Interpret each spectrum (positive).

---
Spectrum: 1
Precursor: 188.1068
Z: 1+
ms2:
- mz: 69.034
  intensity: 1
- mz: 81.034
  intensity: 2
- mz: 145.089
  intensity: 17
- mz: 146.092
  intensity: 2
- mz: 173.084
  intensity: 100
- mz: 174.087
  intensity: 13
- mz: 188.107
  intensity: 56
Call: The ion is C12H14NO+. Estimated probability 0.99. RT = 3.4 min

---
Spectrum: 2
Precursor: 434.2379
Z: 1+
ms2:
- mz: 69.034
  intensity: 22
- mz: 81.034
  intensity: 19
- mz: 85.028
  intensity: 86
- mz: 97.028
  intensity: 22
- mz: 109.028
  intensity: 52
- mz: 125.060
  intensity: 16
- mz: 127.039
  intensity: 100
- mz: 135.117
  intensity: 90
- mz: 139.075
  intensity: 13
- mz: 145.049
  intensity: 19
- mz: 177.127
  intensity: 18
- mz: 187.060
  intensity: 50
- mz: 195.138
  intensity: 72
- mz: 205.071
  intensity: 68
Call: Likely formula C20H32O9 ([M+NH4]+, ion C20H36NO9+). Estimated probability 1.00. RT = 3.4 min

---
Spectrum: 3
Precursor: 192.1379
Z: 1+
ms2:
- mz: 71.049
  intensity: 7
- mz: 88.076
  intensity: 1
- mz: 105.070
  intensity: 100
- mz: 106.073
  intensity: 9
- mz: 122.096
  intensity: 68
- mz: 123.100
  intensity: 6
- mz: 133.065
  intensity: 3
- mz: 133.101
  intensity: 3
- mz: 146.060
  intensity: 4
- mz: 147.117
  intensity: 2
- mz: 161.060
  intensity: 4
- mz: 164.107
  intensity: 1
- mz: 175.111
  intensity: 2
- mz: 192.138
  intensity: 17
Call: Likely formula C12H17NO ([M+H]+, ion C12H18NO+). Estimated probability 0.94. RT = 3.5 min.
Candidates for C12H17NO [M+H]+, with the chance of each: N-Phenethylisobutyramide, CC(C)C(=O)NCCc1ccccc1 30%; C4 0 N-Acyl 2-phenylethylamine, CCCC(=O)NCCc1ccccc1 17%; not listed 53%

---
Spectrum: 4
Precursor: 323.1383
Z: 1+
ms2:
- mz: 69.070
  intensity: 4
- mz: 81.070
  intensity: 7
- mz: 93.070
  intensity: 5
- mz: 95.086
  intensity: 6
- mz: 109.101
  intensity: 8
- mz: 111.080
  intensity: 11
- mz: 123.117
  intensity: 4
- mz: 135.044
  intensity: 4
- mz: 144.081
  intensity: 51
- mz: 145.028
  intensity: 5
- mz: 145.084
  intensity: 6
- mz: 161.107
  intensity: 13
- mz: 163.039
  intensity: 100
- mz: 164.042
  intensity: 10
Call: Likely formula C19H18N2O3 ([M+H]+, ion C19H19N2O3+). Likely class: Indoles and derivatives. Estimated probability 0.97. RT = 3.5 min.
Candidates for C19H18N2O3 [M+H]+, with the chance of each: O=C(C=Cc1ccc(O)c(O)c1)NCCc1c[nH]c2ccccc12 24%; O=C(C=Cc1ccc(O)c(O)c1)NCCc1cc2ccccc2[nH]1 8%; not listed 68%

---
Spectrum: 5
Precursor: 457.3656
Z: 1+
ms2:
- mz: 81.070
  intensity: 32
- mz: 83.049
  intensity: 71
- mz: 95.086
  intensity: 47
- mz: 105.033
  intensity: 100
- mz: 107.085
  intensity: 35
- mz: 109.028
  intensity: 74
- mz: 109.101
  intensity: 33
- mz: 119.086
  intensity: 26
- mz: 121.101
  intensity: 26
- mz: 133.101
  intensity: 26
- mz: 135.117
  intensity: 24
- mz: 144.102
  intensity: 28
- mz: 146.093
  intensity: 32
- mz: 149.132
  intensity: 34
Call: The ion is C30H49O3+. Estimated probability 0.99. RT = 3.5 min

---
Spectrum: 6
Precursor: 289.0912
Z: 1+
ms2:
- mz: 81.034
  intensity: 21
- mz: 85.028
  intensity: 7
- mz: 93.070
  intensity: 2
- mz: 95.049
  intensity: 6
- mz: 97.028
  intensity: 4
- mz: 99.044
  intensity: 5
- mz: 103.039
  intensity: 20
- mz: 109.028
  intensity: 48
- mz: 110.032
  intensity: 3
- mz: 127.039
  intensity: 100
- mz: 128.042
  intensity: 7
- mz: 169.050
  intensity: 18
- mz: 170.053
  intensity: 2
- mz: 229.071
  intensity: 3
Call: Main product ions: 127.039 C6H7O3+, 109.028 C6H5O2+, 103.039 C4H7O3+, 81.034 C5H5O+. The ion is C12H17O8+. Estimated probability 1.00. RT = 3.6 min

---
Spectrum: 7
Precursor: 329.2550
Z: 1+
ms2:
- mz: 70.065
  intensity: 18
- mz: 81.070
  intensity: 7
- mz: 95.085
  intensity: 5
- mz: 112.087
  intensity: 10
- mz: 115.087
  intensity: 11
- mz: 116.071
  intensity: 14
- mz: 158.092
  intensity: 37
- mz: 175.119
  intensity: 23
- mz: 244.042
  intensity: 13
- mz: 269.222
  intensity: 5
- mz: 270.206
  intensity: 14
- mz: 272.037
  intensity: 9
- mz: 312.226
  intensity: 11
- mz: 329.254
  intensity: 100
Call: Tentative: C10:0 N-Acyl Arginine (C16H32N4O3, [M+H]+), CCCCCCCCCC(=O)NC(CCCN=C(N)N)C(=O)O, or a close isomer. RT = 3.6 min

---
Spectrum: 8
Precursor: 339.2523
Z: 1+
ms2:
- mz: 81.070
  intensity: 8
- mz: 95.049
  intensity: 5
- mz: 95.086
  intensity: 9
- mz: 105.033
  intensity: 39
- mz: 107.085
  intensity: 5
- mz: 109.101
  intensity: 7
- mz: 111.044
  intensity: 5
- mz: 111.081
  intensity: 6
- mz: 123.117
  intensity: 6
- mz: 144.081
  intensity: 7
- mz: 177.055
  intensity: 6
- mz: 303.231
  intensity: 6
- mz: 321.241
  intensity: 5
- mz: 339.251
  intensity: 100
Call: Likely formula C20H34O4 ([M+H]+, ion C20H35O4+). Estimated probability 0.82. RT = 3.7 min

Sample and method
Source: Mus musculus
Instrument: Q Exactive
Study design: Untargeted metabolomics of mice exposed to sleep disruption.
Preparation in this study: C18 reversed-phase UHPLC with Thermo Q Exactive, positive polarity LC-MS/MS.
Run details: treatment: sleep disruption (group not specified); method: C18 reversed-phase UHPLC, positive mode, Q Exactive; strain: C57BL/6N
Data set: ONR MouseStudy
